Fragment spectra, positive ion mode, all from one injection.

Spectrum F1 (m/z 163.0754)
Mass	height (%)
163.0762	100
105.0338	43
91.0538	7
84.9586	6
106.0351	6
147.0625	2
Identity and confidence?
Likely formula C10H10O2 ([M+H]+, ion C10H11O2+). Confidence 0.92. RT 6.1 min.
Chance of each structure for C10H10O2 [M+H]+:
  Benzoylacetone, CC(=O)CC(=O)c1ccccc1: 25%
  3-methyl-2,4-benzodioxepine, CC1OC=c2ccccc2=CO1: 17%
  Allyl benzoate, C=CCOC(=O)c1ccccc1: 16%
  not listed: 42%

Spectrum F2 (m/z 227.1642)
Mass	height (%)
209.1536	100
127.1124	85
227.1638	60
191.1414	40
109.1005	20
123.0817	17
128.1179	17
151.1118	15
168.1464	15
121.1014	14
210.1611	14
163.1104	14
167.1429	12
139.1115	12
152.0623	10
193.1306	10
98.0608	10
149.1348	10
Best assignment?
Ion formula C13H23O3+; adduct and structure open. Confidence 1.00. RT 3.0 min.

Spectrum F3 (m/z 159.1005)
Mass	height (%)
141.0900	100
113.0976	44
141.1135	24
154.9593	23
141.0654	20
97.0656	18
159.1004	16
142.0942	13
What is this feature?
Fragments: 141.0900 C8H13O2+, 113.0976 C7H13O+. Likely formula C8H14O3 ([M+H]+, ion C8H15O3+). Confidence 0.95. RT 1.6 min.
Chance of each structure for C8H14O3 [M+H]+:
  5-Oxooctanoic acid, CCCC(=O)CCCC(=O)O: 14%
  4-tert-butyl-4-hydroxyoxolan-2-one, CC(C)(C)C1(O)COC(=O)C1: 4%
  hex-3-en-1-yl methyl carbonate, CCC=CCCOC(=O)OC: 3%
  not listed: 79%

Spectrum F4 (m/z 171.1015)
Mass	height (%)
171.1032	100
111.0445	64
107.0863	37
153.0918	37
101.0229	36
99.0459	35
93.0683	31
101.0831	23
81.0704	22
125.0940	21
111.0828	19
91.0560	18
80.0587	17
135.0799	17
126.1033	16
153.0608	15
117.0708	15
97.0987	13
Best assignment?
Fragment formulas: 153.0918 C9H13O2+, 111.0445 C6H7O2+, 107.0863 C8H11+, 101.0229 C4H5O3+, 99.0459 C5H7O2+, 93.0683 C7H9+. Ion formula C9H15O3+; adduct and structure open. Confidence 0.99. RT 4.1 min.

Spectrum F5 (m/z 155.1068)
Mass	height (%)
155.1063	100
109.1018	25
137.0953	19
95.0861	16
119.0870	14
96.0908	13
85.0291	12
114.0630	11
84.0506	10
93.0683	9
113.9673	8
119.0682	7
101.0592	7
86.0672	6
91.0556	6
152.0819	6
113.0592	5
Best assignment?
Ion formula C9H15O2+; adduct and structure open. Likely class: Lactones. Confidence 1.00. RT 3.8 min.

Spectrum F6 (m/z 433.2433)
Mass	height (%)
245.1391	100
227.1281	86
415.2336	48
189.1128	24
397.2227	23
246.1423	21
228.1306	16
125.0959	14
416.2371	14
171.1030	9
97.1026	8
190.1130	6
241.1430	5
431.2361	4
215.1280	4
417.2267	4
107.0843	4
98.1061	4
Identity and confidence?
Best ion formula, uncertain: C21H37O9+. RT 4.3 min.

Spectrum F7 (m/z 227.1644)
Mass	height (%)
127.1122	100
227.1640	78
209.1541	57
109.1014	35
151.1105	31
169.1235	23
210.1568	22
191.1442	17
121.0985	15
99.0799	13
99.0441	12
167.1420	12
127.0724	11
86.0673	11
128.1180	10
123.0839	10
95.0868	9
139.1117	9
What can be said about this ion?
Ion formula C13H23O3+; adduct and structure open. Confidence 1.00. RT 2.9 min.

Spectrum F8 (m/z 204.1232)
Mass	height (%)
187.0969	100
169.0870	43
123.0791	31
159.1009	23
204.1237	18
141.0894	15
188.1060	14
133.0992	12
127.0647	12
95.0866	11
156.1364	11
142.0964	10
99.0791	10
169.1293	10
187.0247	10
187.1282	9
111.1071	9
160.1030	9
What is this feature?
Main product ions: 187.0969 C9H15O4+, 169.0870 C9H13O3+. Likely formula C9H14O4 ([M+NH4]+, ion C9H18NO4+). Confidence 0.90. RT 2.4 min.
Chance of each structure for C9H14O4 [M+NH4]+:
  5-(2-Methylpropyl)tetrahydro-2-oxo-3-furancarboxylic acid, CC(C)CC1CC(C(=O)O)C(=O)O1: 11%
  5-Butyltetrahydro-2-oxo-3-furancarboxylic acid, CCCCC1CC(C(=O)O)C(=O)O1: 5%
  3-(Carboxymethyl)-2,2-dimethylcyclobutanecarboxylic acid, CC1(C)C(CC(=O)O)CC1C(=O)O: 3%
  4-butyl-5-oxooxolane-2-carboxylic acid, CCCCC1CC(C(=O)O)OC1=O: 3%
  not listed: 78%

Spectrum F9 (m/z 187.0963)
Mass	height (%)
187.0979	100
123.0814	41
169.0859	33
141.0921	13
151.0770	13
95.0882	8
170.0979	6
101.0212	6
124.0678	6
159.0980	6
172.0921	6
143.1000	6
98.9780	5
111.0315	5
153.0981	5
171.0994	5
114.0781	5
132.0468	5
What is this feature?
Fragment formulas: 169.0859 C9H13O3+, 151.0770 C9H11O2+, 141.0921 C8H13O2+, 123.0814 C8H11O+. Likely formula C9H14O4 ([M+H]+, ion C9H15O4+). Confidence 0.94. RT 2.4 min.

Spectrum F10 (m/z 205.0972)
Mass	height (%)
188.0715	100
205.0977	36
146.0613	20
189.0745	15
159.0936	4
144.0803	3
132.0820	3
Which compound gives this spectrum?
Ion formula C11H13N2O2+; adduct and structure open. Confidence 1.00. RT 1.2 min.

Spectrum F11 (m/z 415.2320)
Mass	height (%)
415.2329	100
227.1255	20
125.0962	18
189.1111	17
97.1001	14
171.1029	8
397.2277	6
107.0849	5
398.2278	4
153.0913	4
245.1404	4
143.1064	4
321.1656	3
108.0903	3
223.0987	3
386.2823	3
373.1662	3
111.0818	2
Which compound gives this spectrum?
Ion formula C21H35O8+; adduct and structure open. Possibly formed in the source. Confidence 0.96. RT 4.3 min.

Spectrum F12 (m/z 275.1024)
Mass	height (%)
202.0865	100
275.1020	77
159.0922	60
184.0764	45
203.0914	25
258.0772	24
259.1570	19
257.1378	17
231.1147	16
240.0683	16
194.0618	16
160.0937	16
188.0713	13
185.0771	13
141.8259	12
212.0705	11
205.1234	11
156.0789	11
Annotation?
Assigned ions: 202.0865 C12H12NO2+, 159.0922 C10H11N2+. Level 4: C14H14N2O4 | [M+H]+. RT 2.4 min.

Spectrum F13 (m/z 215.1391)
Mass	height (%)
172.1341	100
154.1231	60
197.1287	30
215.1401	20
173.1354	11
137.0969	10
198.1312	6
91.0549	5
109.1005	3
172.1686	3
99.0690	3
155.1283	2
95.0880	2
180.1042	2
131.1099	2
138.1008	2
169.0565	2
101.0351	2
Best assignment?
Ion formula C10H19N2O3+; adduct and structure open. Confidence 1.00. RT 2.6 min.

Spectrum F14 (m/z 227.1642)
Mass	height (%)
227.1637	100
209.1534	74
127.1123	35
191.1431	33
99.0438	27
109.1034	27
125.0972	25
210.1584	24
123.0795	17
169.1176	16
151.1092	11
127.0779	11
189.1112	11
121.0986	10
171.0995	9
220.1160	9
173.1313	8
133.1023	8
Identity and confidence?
Fragment formulas: 209.1534 C13H21O2+, 127.1123 C8H15O+. Ion formula C13H23O3+; adduct and structure open. Confidence 0.96. RT 3.0 min.

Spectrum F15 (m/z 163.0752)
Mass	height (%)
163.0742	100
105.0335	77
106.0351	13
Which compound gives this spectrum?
Ion formula C10H11O2+; adduct and structure open. Confidence 1.00. RT 6.1 min.
Chance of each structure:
  Allyl benzoate, C=CCOC(=O)c1ccccc1 as [M+H]+: 37%
  Benzoylacetone, CC(=O)CC(=O)c1ccccc1 as [M+H]+: 11%
  3-hydroxypropyl benzoate, O=C(OCCCO)c1ccccc1 as [M+H-H2O]+: 6%
  not listed: 46%

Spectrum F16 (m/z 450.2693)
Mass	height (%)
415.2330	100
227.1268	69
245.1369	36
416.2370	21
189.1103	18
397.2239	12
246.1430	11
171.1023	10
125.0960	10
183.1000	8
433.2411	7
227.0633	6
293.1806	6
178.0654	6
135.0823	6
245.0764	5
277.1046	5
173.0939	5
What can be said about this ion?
Fragments: 415.2330 C21H35O8+, 397.2239 C21H33O7+, 245.1369 C12H21O5+, 227.1268 C12H19O4+, 189.1103 C9H17O4+, 171.1023 C9H15O3+. Best ion formula, uncertain: C21H40NO9+. RT 4.3 min.

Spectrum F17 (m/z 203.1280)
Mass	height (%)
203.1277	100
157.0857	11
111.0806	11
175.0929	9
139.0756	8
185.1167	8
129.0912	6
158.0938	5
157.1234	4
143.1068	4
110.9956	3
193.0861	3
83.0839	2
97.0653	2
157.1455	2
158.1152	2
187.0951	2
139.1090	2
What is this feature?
Fragments: 157.0857 C8H13O3+, 139.0756 C8H11O2+, 111.0806 C7H11O+. Likely formula C10H18O4 ([M+H]+, ion C10H19O4+). Confidence 0.95. RT 3.8 min.
Chance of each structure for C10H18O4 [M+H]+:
  8-ethoxy-8-oxooctanoic acid, CCOC(=O)CCCCCCC(=O)O: 15%
  not listed: 85%

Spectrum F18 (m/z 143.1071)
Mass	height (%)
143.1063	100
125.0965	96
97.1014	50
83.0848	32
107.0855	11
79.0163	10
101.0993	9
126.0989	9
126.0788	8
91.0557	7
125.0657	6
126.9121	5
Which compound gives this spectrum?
Ion formula C8H15O2+; adduct and structure open. Confidence 1.00. RT 3.4 min.

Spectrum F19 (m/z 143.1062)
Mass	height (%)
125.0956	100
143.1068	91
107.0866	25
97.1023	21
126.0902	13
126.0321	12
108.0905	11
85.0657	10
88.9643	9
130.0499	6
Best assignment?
Likely formula C8H14O2 ([M+H]+, ion C8H15O2+). Confidence 0.93. RT 1.3 min.
Chance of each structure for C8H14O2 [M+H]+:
  CCCC1CCCC(=O)O1: 24%
  gamma-Octanolactone, CCCCC1CCC(=O)O1: 12%
  not listed: 64%

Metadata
Organism or sample type: Homo sapiens
MS platform: maXis
Preparation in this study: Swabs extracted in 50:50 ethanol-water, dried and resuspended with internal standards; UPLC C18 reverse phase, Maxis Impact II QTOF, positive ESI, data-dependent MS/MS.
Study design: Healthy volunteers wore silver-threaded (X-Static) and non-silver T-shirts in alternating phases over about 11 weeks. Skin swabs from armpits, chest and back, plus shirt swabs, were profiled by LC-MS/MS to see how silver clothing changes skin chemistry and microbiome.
Run details: time: Week 9; clinical group: healthy; method: reverse phase C18, positive ESI, Maxis Impact II; material: skin swab, upper back
Title: Lululemon clothes study
Keywords: clothes, beauty
MassIVE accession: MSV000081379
